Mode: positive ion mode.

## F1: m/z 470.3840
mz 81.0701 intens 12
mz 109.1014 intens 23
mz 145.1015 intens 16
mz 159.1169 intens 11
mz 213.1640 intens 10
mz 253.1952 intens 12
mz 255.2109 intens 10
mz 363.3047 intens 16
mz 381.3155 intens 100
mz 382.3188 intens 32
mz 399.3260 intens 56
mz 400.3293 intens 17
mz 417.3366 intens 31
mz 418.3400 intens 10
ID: Likely formula C27H48O5 ([M+NH4]+, ion C27H52NO5+). Class: Steroids and steroid derivatives. Estimated probability 0.99. RT 263 s.
Peaks:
417.3366 C27H45O3+
399.3260 C27H43O2+
381.3155 C27H41O+
255.2109 C19H27+
253.1952 C19H25+
213.1640 C16H21+
159.1169 C12H15+
145.1015 C11H13+
109.1014 C8H13+
81.0701 C6H9+
Candidates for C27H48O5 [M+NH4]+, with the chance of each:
5beta-Bufol, CC(CCCC(C)(O)CO)C1CCC2C3C(O)CC4CC(O)CCC4(C)C3CC(O)C12C (0.14)
5b-Cholestane-3a,7a,12a,24,25-pentol, CC(CCC(O)C(C)(C)O)C1CCC2C3C(O)CC4CC(O)CCC4(C)C3CC(O)C12C (0.08)
5b-Cholestane-3a,7a,12a,23R,25-pentol, CC(CC(O)CC(C)(C)O)C1CCC2C3C(O)CC4CC(O)CCC4(C)C3CC(O)C12C (0.05)
5beta-cholestane-3alpha,7alpha,12alpha,24,26-pentol, CC(CO)C(O)CCC(C)C1CCC2C3C(O)CC4CC(O)CCC4(C)C3CC(O)C12C (0.04)
something else (0.69)

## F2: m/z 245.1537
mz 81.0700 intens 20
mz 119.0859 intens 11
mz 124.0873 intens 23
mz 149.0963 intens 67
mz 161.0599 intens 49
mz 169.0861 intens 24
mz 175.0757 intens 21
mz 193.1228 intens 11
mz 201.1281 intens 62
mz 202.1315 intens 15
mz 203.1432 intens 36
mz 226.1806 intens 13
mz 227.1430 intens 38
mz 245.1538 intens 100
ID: The ion is C16H21O2+. Estimated probability 0.99. RT 265 s.
Peaks:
245.1538 C16H21O2+ precursor
227.1430 C16H19O+
203.1432 C14H19O+
201.1281 C14H17O+
193.1228 C12H17O2+
175.0757 C11H11O2+
161.0599 C10H9O2+
149.0963 C10H13O+
119.0859 C9H11+
81.0700 C6H9+

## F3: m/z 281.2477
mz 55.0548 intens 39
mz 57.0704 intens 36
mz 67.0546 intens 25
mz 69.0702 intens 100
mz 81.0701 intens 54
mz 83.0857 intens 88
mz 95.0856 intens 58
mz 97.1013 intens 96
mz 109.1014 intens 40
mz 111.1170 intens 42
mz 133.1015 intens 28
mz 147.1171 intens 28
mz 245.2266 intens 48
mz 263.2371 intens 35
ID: The ion is C18H33O2+. Class: Fatty Acyls. Estimated probability 1.00. RT 269 s.
Peaks:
263.2371 C18H31O+
245.2266 C18H29+
147.1171 C11H15+
133.1015 C10H13+
111.1170 C8H15+
109.1014 C8H13+
97.1013 C7H13+
95.0856 C7H11+
83.0857 C6H11+
81.0701 C6H9+
69.0702 C5H9+
67.0546 C5H7+
57.0704 C4H9+
55.0548 C4H7+

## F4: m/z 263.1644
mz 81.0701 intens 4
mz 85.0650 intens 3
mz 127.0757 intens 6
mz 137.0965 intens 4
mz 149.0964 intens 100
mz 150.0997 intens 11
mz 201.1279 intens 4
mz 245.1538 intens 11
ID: The ion is C16H23O3+. Estimated probability 1.00. RT 264 s.
Peaks:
245.1538 C16H21O2+
201.1279 C14H17O+
149.0964 C10H13O+
137.0965 C9H13O+
127.0757 C7H11O2+

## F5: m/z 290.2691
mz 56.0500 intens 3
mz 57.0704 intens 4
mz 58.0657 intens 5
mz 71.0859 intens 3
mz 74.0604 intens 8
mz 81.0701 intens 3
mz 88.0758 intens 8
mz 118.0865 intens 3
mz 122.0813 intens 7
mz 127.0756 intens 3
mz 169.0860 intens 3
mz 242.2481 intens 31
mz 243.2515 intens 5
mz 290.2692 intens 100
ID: The ion is C16H36NO3+. Estimated probability 0.99. RT 265 s.
Peaks:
290.2692 C16H36NO3+ precursor
242.2481 C15H32NO+
127.0756 C7H11O2+
122.0813 C4H12NO3+
118.0865 C5H12NO2+
88.0758 C4H10NO+
81.0701 C6H9+
74.0604 C3H8NO+
71.0859 C5H11+
58.0657 C3H8N+
57.0704 C4H9+
56.0500 C3H6N+

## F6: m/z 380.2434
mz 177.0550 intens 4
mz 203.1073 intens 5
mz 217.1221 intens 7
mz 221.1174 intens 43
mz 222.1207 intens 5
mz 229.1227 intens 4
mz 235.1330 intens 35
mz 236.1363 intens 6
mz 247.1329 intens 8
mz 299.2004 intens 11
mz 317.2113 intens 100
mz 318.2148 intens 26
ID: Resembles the [M+NH4]+ spectrum of methyl (4aR)-5,6-dihydroxy-1,1-dimethyl-7-propan-2-yl-2,3,4,9,10,10a-hexahydrophenanthrene-4a-carboxylate (COC(=O)C12CCCC(C)(C)C1CCc1cc(C(C)C)c(O)c(O)c12, m/z 364.2482); the precursor differs by +O. Ion C21H34NO5+, neutral C21H30O5. The link is tentative. RT 269 s.
Peaks:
317.2113 C20H29O3+
247.1329 C15H19O3+
235.1330 C14H19O3+
221.1174 C13H17O3+
217.1221 C14H17O2+
203.1073 C13H15O2+

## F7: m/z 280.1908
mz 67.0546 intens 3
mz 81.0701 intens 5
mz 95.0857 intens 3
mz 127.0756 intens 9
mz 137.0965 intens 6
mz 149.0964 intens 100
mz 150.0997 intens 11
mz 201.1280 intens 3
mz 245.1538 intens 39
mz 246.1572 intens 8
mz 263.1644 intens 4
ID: The ion is C16H26NO3+. Estimated probability 1.00. RT 265 s.
Peaks:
245.1538 C16H21O2+
149.0964 C10H13O+
137.0965 C9H13O+
127.0756 C7H11O2+
81.0701 C6H9+

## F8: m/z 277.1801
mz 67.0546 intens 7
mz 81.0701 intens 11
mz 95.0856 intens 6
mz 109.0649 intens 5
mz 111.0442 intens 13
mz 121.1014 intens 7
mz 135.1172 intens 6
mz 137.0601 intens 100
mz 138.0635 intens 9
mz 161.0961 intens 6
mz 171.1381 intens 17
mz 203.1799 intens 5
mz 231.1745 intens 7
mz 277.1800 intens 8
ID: The ion is C17H25O3+. Estimated probability 1.00. RT 264 s.
Peaks:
277.1800 C17H25O3+ precursor
231.1745 C16H23O+
203.1799 C15H23+
171.1381 C10H19O2+
161.0961 C11H13O+
137.0601 C8H9O2+
135.1172 C10H15+
121.1014 C9H13+
111.0442 C6H7O2+
109.0649 C7H9O+
95.0856 C7H11+
81.0701 C6H9+
67.0546 C5H7+

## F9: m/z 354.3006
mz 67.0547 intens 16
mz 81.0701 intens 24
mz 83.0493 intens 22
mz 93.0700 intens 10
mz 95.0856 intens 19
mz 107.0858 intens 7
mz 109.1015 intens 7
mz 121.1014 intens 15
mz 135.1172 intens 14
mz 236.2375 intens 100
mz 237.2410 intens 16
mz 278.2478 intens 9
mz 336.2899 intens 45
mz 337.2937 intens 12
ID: Likely formula C21H39NO3 ([M+H]+, ion C21H40NO3+). Estimated probability 0.90. RT 268 s.
Peaks:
336.2899 C21H38NO2+
278.2478 C18H32NO+
236.2375 C16H30N+
135.1172 C10H15+
121.1014 C9H13+
109.1015 C8H13+
107.0858 C8H11+
95.0856 C7H11+
93.0700 C7H9+
83.0493 C5H7O+
81.0701 C6H9+
67.0547 C5H7+

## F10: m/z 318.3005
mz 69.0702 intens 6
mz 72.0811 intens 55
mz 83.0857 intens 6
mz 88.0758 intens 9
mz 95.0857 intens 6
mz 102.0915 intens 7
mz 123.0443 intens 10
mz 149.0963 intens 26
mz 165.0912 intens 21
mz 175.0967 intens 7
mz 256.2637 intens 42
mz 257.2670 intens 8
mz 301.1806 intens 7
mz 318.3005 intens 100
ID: The ion is C18H40NO3+. Estimated probability 1.00. RT 264 s.
Peaks:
318.3005 C18H40NO3+ precursor
256.2637 C16H34NO+
95.0857 C7H11+
83.0857 C6H11+
69.0702 C5H9+

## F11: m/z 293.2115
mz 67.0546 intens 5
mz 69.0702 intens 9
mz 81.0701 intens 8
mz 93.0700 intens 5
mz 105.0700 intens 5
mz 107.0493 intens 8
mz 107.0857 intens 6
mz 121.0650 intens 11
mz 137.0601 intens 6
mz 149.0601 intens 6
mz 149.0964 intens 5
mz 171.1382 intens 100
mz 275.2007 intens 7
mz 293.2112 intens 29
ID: The ion is C18H29O3+. Estimated probability 1.00. RT 267 s.
Peaks:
293.2112 C18H29O3+ precursor
275.2007 C18H27O2+
171.1382 C10H19O2+
149.0964 C10H13O+
149.0601 C9H9O2+
137.0601 C8H9O2+
121.0650 C8H9O+
107.0857 C8H11+
107.0493 C7H7O+
105.0700 C8H9+
93.0700 C7H9+
81.0701 C6H9+
69.0702 C5H9+
67.0546 C5H7+

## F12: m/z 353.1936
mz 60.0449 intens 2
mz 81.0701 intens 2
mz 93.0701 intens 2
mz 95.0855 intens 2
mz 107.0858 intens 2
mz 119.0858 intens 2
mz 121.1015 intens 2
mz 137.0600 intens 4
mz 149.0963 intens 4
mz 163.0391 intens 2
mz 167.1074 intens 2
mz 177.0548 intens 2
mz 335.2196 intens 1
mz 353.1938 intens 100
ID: Likely formula C17H30O6 ([M+Na]+, ion C17H30NaO6+). This ion alone may not settle the call. Estimated probability 0.91. RT 264 s.
Peaks:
353.1938 C17H30NaO6+ precursor
177.0548 C10H9O3+
167.1074 C10H15O2+
163.0391 C9H7O3+
149.0963 C10H13O+
137.0600 C8H9O2+
121.1015 C9H13+
119.0858 C9H11+
107.0858 C8H11+
95.0855 C7H11+
93.0701 C7H9+
81.0701 C6H9+

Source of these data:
Organism or sample type: Homo sapiens
Mass spectrometer: Q Exactive
Study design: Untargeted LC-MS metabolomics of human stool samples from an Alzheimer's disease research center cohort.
Run details: material: stool
Dataset: U19 Stanford ADRC Samples
Accession: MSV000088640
